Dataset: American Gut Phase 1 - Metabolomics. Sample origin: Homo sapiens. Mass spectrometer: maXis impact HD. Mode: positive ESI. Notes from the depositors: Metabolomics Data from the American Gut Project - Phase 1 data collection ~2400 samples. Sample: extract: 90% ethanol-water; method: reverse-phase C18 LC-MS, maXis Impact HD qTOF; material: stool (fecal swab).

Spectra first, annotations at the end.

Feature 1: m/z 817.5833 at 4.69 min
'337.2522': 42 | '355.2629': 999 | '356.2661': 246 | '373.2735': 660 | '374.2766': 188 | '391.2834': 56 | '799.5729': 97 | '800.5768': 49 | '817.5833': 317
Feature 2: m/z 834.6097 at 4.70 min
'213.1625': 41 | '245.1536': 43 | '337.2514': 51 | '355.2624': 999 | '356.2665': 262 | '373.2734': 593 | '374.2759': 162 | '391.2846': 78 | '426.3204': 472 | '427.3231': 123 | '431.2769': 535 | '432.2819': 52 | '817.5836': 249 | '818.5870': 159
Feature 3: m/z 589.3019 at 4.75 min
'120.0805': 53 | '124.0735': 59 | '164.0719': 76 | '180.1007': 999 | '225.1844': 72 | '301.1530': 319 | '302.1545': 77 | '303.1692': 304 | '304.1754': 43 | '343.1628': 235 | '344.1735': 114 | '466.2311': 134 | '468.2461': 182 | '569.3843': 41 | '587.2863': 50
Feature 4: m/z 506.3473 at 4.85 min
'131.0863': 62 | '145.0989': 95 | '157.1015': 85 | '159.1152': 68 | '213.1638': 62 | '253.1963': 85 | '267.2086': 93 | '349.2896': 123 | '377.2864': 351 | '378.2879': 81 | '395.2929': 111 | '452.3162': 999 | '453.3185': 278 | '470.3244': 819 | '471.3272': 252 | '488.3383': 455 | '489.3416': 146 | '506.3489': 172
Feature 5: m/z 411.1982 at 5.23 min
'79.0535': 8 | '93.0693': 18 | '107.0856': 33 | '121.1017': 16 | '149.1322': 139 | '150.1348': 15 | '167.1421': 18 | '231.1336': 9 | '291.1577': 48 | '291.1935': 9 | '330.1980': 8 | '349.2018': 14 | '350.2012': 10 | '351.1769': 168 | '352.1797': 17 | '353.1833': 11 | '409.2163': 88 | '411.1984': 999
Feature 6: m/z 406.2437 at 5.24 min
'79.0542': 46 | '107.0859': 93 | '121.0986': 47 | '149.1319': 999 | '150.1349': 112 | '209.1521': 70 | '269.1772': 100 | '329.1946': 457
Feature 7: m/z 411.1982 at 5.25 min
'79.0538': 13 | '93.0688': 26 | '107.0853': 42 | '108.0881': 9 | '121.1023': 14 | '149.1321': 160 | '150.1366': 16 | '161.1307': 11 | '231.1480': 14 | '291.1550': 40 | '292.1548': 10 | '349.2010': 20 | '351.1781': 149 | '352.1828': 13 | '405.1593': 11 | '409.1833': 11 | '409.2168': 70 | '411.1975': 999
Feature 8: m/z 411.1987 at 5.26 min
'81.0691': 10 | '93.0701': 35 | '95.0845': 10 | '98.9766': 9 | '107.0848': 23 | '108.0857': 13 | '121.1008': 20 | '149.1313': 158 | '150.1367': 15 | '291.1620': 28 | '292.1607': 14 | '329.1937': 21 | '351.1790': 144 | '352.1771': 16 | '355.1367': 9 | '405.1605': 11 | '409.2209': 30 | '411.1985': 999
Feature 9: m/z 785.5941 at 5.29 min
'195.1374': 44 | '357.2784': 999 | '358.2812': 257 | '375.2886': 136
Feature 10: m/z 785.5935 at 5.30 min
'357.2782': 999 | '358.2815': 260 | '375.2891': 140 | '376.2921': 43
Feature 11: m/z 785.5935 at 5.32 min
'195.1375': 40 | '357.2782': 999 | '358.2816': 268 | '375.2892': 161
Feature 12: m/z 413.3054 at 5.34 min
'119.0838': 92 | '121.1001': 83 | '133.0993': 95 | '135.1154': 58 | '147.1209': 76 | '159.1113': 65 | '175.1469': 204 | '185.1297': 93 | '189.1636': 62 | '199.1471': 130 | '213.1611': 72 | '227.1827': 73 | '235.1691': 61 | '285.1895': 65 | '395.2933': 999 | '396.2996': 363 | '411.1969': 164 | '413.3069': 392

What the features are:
1 (817.5833): Composition C48H81O10+; not identified further. Likely class: Steroids and steroid derivatives. Estimated probability 1.00.
Peaks: 337.2522 = C24H33O+; 355.2629 = C24H35O2+; 373.2735 = C24H37O3+; 391.2834 = C24H39O4+; 799.5729 = C48H79O9+ loss of H2O; 817.5833 = precursor
2 (834.6097): Composition C48H84NO10+; not identified further. Likely class: Steroids and steroid derivatives. Estimated probability 0.97.
Peaks: 213.1625 = C16H21+; 245.1536 = C16H21O2+; 337.2514 = C24H33O+; 355.2624 = C24H35O2+; 373.2734 = C24H37O3+; 391.2846 = C24H39O4+; 426.3204 = C24H44NO5+; 431.2769 = C26H39O5+; 817.5836 = C48H81O10+ loss of NH3; 818.5870 = C48H82O10+•
3 (589.3019): C33H41N4O6+; most likely C33H40N4O6 as [M+H]+. No structure assigned. Likely class: Tetrapyrroles and derivatives. Estimated probability 0.95.
Peaks: 120.0805 = C8H10N+; 180.1007 = C10H14NO2+; 225.1844 = C14H25O2+; 301.1530 = C17H21N2O3+; 303.1692 = C17H23N2O3+; 343.1628 = C19H23N2O4+; 344.1735 = C22H22N3O+; 466.2311 = C26H32N3O5+; 468.2461 = C26H34N3O5+
Possible structures for C33H40N4O6 [M+H]+ (probability): 0.40 C=CC1=C(C)C(Cc2[nH]c(Cc3[nH]c(CC4NC(=O)C(C)=C4C=C)c(C)c3CCC(=O)O)c(CCC(=O)O)c2C)NC1=O; 0.03 C=CC1=C(C)C(Cc2[nH]c(Cc3[nH]c(CC4NC(=O)C(C=C)=C4C)c(C)c3CCC(=O)O)c(CCC(=O)O)c2C)NC1=O (in silico); 0.57 something else
4 (506.3473): Composition C29H48NO6+; not identified further. Likely class: Steroids and steroid derivatives.
Peaks: 157.1015 = C12H13+; 213.1638 = C16H21+; 267.2086 = C20H27+; 349.2896 = C26H37+; 395.2929 = C27H39O2+; 452.3162 = C29H42NO3+ loss of 3 H2O; 470.3244 = C29H44NO4+ loss of 2 H2O; 506.3489 = precursor
5 (411.1982): C19H32NaO8+; most likely C19H32O8 as [M+Na]+. No structure assigned. Likely class: Carboxylic acids and derivatives. Estimated probability 0.98.
Peaks: 79.0535 = C6H7+; 93.0693 = C7H9+; 107.0856 = C8H11+; 121.1017 = C9H13+; 149.1322 = C11H17+; 167.1421 = C11H19O+; 291.1577 = C17H23O4+; 351.1769 = C17H28NaO6+ loss of C2H4O2; 411.1984 = precursor
6 (406.2437): C19H36NO8+; most likely C19H32O8 as [M+NH4]+. No structure assigned. Likely class: Carboxylic acids and derivatives.
Peaks: 79.0542 = C6H7+; 107.0859 = C8H11+; 149.1319 = C11H17+; 209.1521 = C13H21O2+; 329.1946 = C17H29O6+ loss of C2H7NO2
7 (411.1982): C19H32NaO8+; most likely C19H32O8 as [M+Na]+. No structure assigned. Likely class: Carboxylic acids and derivatives.
Peaks: 79.0538 = C6H7+; 93.0688 = C7H9+; 107.0853 = C8H11+; 149.1321 = C11H17+; 291.1550 = C15H24NaO4+; 411.1975 = precursor
8 (411.1987): C19H32NaO8+; most likely C19H32O8 as [M+Na]+. No structure assigned. Likely class: Carboxylic acids and derivatives.
Peaks: 81.0691 = C6H9+; 93.0701 = C7H9+; 95.0845 = C7H11+; 107.0848 = C8H11+; 121.1008 = C9H13+; 149.1313 = C11H17+; 351.1790 = C19H27O6+ loss of H5NaO2; 355.1367 = C15H24NaO8+ loss of C4H8; 411.1985 = precursor
9 (785.5941): Composition C48H81O8+; not identified further. Likely class: Steroids and steroid derivatives.
Peaks: 195.1374 = C12H19O2+; 357.2784 = C24H37O2+; 375.2886 = C24H39O3+
10 (785.5935): Composition C48H81O8+; not identified further. Likely class: Steroids and steroid derivatives.
Peaks: 357.2782 = C24H37O2+; 375.2891 = C24H39O3+
11 (785.5935): Composition C48H81O8+; not identified further. Likely class: Steroids and steroid derivatives. Estimated probability 1.00.
Peaks: 195.1375 = C12H19O2+; 357.2782 = C24H37O2+; 375.2892 = C24H39O3+
12 (413.3054): Composition C27H41O3+; not identified further. Likely class: Steroids and steroid derivatives.
Peaks: 121.1001 = C9H13+; 135.1154 = C10H15+; 175.1469 = C13H19+; 189.1636 = C14H21+; 199.1471 = C15H19+; 235.1691 = C15H23O2+; 395.2933 = C27H39O2+ loss of H2O
Possible structures for C27H40O3 [M+H]+ (probability): 0.10 Calcipotriol, C=C1C(=CC=C2CCCC3(C)C2CCC3C(C)C=CC(O)C2CC2)CC(O)CC1O; 0.04 CC(CCCC(C=O)C(=O)O)C1CCC2C3CCC4=CCC=CC4(C)C3CCC12C; 0.86 something else
